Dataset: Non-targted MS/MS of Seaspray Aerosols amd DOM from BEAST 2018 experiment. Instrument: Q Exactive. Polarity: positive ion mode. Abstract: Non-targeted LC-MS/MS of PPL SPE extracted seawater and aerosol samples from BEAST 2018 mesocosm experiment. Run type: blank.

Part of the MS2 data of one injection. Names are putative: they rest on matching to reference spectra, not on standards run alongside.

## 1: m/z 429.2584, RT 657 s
429.2603 100 C24H38NaO5+ precursor
397.1965 13
357.1718 6
317.1347 19 C16H22NaO5+ (C8H16 lost)
316.3776 5
301.1391 17 C16H22NaO4+ (C8H16O lost)
287.1229 28 C15H20NaO4+ (C9H18O lost)
189.0151 22 C8H6NaO4+
141.1267 7 C9H17O+
91.8678 6
Likely formula C24H38O5 ([M+Na]+, ion C24H38NaO5+). Class: Benzene and substituted derivatives.

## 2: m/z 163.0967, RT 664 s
163.0969 81 C8H11N4+ precursor
140.0810 17
136.0861 36 C7H10N3+ (HCN lost)
123.0783 26 C6H9N3+•
122.0706 100 C6H8N3+ (C2H3N lost)
121.0752 4 C7H9N2+ (CH2N2 lost)
120.0548 3
97.0755 13 C5H9N2+ (C3H2N2 lost)
95.0598 11 C5H7N2+ (C3H4N2 lost)
82.0522 28
81.0444 30 C4H5N2+ (C4H6N2 lost)
Composition C8H11N4+; not identified further.

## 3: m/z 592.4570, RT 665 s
574.4468 30 C32H64NO5S+ (H2O lost)
556.4370 15 C32H62NO4S+ (2 H2O lost)
447.0585 3
352.2498 70 C17H38NO4S+
338.2317 4
334.2393 100 C17H36NO3S+
320.2235 4
307.1580 3
252.2677 9 C17H34N+
159.2013 3
124.0056 32 C2H6NO3S+
123.1160 4 C9H15+
109.1007 7 C8H13+
105.9950 4
103.0385 8 C4H7O3+
97.1009 5 C7H13+
95.0852 11 C7H11+
83.0853 8 C6H11+
81.0696 7 C6H9+
Likely formula C32H65NO6S ([M+H]+, ion C32H66NO6S+). Class: Fatty Acyls.
Structure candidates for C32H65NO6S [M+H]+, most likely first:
  12% CC(C)CCCCCCCCCCCC(O)C(CS(=O)(=O)O)NC(=O)C(O)CCCCCCCCCCC(C)C
  3% CCCCCCCCCCCCCCC(O)C(CS(=O)(=O)O)NC(=O)C(O)CCCCCCCCCCCCC
  85% something else

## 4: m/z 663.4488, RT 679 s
663.4445 10 C42H64O4P+ precursor
622.4062 3
607.3865 33 C38H56O4P+ (C4H8 lost)
551.3246 56 C34H48O4P+ (C8H16 lost)
495.2627 100 C30H40O4P+ (C12H24 lost)
439.2003 60 C26H32O4P+
383.1382 37 C22H24O4P+
327.0758 23
C42H63O4P, seen as [M+H]+. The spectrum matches Tris(2,4-di-tert-butylphenyl)phosphate, CC(C)(C)c1ccc(OP(=O)(Oc2ccc(C(C)(C)C)cc2C(C)(C)C)Oc2ccc(C(C)(C)C)cc2C(C)(C)C)c(C(C)(C)C)c1 (MSI level 2). (Organic acids and derivatives > Organic phosphoric acids and derivatives)

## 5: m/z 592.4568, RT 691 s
574.4465 27 C32H64NO5S+ (H2O lost)
556.4363 15 C32H62NO4S+ (2 H2O lost)
352.2495 67 C17H38NO4S+
338.2340 3
334.2388 100 C17H36NO3S+
320.2236 4
252.8745 3
252.2665 6 C17H34N+
240.2313 2
124.0054 38 C2H6NO3S+
123.1161 6 C9H15+
109.1005 7 C8H13+
105.9950 3
103.0385 4 C4H7O3+
97.1006 4 C7H13+
95.0848 10 C7H11+
83.0853 4 C6H11+
81.0696 9 C6H9+
Likely formula C32H65NO6S ([M+H]+, ion C32H66NO6S+). Class: Fatty Acyls.
Structure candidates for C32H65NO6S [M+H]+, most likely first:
  17% CC(C)CCCCCCCCCCCC(O)C(CS(=O)(=O)O)NC(=O)C(O)CCCCCCCCCCC(C)C
  3% CCCCCCCCCCCCCCC(O)C(CS(=O)(=O)O)NC(=O)C(O)CCCCCCCCCCCCC
  80% something else

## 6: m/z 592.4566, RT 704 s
574.4461 33 C32H64NO5S+ (H2O lost)
574.3619 3
556.4357 17 C32H62NO4S+ (2 H2O lost)
352.2493 79 C17H38NO4S+
338.2335 3
334.2388 100 C17H36NO3S+
320.2235 4 C16H34NO3S+
252.2672 9 C17H34N+
137.1311 2
124.0055 45 C2H6NO3S+
123.1160 6 C9H15+
109.1005 8 C8H13+
105.9950 5 C2H4NO2S+
103.0384 2
97.1007 4 C7H13+
95.0851 10 C7H11+
91.8666 2
83.0852 6 C6H11+
81.0696 8 C6H9+
Likely formula C32H65NO6S ([M+H]+, ion C32H66NO6S+). Class: Fatty Acyls.
Structure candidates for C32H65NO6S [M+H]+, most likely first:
  17% CC(C)CCCCCCCCCCCC(O)C(CS(=O)(=O)O)NC(=O)C(O)CCCCCCCCCCC(C)C
  3% CCCCCCCCCCCCCCC(O)C(CS(=O)(=O)O)NC(=O)C(O)CCCCCCCCCCCCC
  80% something else

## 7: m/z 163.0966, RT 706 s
163.0967 94 C8H11N4+ precursor
146.0701 2
140.0808 11
136.0860 42 C7H10N3+ (HCN lost)
123.0782 22 C6H9N3+•
122.0705 100 C6H8N3+ (C2H3N lost)
121.0750 4
120.0550 4
97.0754 13 C5H9N2+ (C3H2N2 lost)
95.0597 12 C5H7N2+ (C3H4N2 lost)
82.0521 22
81.0443 27 C4H5N2+ (C4H6N2 lost)
79.0288 2
Composition C8H11N4+; not identified further.

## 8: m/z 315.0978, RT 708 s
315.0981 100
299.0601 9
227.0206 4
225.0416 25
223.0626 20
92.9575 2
Unassigned.

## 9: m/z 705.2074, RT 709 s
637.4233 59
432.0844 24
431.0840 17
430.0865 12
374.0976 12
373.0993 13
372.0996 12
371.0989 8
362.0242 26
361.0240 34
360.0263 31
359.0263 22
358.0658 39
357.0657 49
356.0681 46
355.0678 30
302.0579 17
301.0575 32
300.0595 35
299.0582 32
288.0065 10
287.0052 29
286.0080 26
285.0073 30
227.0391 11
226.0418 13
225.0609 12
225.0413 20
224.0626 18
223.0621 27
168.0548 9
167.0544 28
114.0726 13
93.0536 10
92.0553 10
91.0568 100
No confident match or formula.

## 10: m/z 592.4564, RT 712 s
574.4462 22 C32H64NO5S+ (H2O lost)
556.4338 13
352.2493 66 C17H38NO4S+
338.2349 4
334.2388 100 C17H36NO3S+
320.2243 4 C16H34NO3S+
252.2665 11 C17H34N+
184.8881 3
165.1627 2
124.0055 42 C2H6NO3S+
123.1164 4 C9H15+
111.1163 2
109.1006 11 C8H13+
105.9953 5 C2H4NO2S+
97.1009 4
95.0849 11 C7H11+
83.0854 6 C6H11+
81.0695 9 C6H9+
Likely formula C32H65NO6S ([M+H]+, ion C32H66NO6S+). Class: Fatty Acyls.
Structure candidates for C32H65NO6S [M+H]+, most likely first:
  17% CC(C)CCCCCCCCCCCC(O)C(CS(=O)(=O)O)NC(=O)C(O)CCCCCCCCCCC(C)C
  3% CCCCCCCCCCCCCCC(O)C(CS(=O)(=O)O)NC(=O)C(O)CCCCCCCCCCCCC
  80% something else

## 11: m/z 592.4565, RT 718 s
574.4459 28 C32H64NO5S+ (H2O lost)
556.4353 16 C32H62NO4S+ (2 H2O lost)
352.2496 72 C17H38NO4S+
338.2341 3
334.2390 100 C17H36NO3S+
320.2241 5 C16H34NO3S+
252.2662 11 C17H34N+
124.0055 43 C2H6NO3S+
123.1161 5 C9H15+
109.1005 10 C8H13+
105.9949 4
97.1007 4 C7H13+
95.0850 11 C7H11+
85.1008 3
83.0851 5 C6H11+
81.0695 11 C6H9+
Likely formula C32H65NO6S ([M+H]+, ion C32H66NO6S+). Class: Fatty Acyls.
Structure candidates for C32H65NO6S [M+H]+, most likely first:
  17% CC(C)CCCCCCCCCCCC(O)C(CS(=O)(=O)O)NC(=O)C(O)CCCCCCCCCCC(C)C
  3% CCCCCCCCCCCCCCC(O)C(CS(=O)(=O)O)NC(=O)C(O)CCCCCCCCCCCCC
  80% something else

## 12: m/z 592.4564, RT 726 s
574.4470 22 C32H64NO5S+ (H2O lost)
556.4361 16 C32H62NO4S+ (2 H2O lost)
352.2491 64 C17H38NO4S+
338.2349 3
334.2388 100 C17H36NO3S+
320.2222 2
252.2678 8 C17H34N+
240.2305 2
184.8879 2
137.1319 2
124.0054 47 C2H6NO3S+
123.1159 5 C9H15+
121.1003 2
111.1160 2
109.1008 8 C8H13+
105.9953 4
97.1007 5 C7H13+
95.0848 11 C7H11+
83.0853 5 C6H11+
81.0694 7 C6H9+
Likely formula C32H65NO6S ([M+H]+, ion C32H66NO6S+). Class: Fatty Acyls.
Structure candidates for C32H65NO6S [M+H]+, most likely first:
  17% CC(C)CCCCCCCCCCCC(O)C(CS(=O)(=O)O)NC(=O)C(O)CCCCCCCCCCC(C)C
  3% CCCCCCCCCCCCCCC(O)C(CS(=O)(=O)O)NC(=O)C(O)CCCCCCCCCCCCC
  80% something else

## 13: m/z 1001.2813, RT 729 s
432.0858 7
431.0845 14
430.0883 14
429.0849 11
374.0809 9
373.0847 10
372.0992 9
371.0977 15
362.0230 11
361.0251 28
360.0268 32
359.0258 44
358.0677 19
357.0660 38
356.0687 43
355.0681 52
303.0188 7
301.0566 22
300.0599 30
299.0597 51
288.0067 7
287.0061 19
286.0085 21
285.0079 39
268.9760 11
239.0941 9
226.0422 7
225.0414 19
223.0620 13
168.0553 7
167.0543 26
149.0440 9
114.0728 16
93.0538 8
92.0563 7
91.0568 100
Unassigned.

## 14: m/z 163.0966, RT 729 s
163.0967 86 C8H11N4+ precursor
146.0702 2
140.0809 10
136.0860 39 C7H10N3+ (HCN lost)
123.0782 23 C6H9N3+•
122.0705 100 C6H8N3+ (C2H3N lost)
121.0753 4 C7H9N2+ (CH2N2 lost)
120.0547 3
97.0754 12 C5H9N2+ (C3H2N2 lost)
95.0597 12 C5H7N2+ (C3H4N2 lost)
82.0522 23
81.0443 28 C4H5N2+ (C4H6N2 lost)
Composition C8H11N4+; not identified further.

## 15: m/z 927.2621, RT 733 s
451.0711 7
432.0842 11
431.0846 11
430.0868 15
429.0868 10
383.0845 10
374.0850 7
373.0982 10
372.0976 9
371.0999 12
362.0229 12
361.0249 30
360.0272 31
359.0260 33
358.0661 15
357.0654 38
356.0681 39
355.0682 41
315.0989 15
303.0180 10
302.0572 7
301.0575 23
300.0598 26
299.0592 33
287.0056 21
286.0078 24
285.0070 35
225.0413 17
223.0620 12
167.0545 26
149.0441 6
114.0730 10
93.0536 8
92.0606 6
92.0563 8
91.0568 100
No confident match or formula.

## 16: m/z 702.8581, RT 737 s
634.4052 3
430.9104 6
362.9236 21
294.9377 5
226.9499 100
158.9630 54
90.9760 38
Unknown.

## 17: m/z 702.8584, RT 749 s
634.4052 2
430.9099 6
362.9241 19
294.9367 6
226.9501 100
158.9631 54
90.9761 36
No confident match or formula.

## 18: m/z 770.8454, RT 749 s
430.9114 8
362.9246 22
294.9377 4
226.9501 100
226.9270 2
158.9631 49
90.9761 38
Unknown.
